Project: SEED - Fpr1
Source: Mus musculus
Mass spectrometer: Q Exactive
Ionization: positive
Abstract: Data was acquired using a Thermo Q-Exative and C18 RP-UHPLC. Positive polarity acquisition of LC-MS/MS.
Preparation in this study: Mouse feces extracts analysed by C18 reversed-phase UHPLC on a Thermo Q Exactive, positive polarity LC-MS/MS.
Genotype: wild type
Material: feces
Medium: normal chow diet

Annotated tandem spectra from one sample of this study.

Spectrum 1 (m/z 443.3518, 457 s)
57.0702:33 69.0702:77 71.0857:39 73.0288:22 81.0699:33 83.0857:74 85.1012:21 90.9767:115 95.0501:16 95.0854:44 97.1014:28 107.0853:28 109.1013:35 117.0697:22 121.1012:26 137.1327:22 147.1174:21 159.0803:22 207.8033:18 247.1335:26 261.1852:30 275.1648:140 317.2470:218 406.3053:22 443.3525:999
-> The ion is C29H47O3+. Confidence 0.93.
Peaks:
- 443.3525 C29H47O3+ (precursor)
- 317.2470 C21H33O2+
- 275.1648 C17H23O3+
- 261.1852 C17H25O2+
- 247.1335 C15H19O3+
- 159.0803 C11H11O+
- 147.1174 C11H15+
- 137.1327 C10H17+
- 121.1012 C9H13+
- 117.0697 C9H9+
- 109.1013 C8H13+
- 107.0853 C8H11+
- 97.1014 C7H13+
- 95.0854 C7H11+
- 95.0501 C6H7O+
- 85.1012 C6H13+
- 83.0857 C6H11+
- 81.0699 C6H9+
- 73.0288 C3H5O2+
- 71.0857 C5H11+
- 69.0702 C5H9+
- 57.0702 C4H9+

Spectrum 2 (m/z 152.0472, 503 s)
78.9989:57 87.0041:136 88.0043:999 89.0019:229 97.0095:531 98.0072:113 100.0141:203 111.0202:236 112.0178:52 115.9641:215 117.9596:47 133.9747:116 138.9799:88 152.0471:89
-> Unknown.
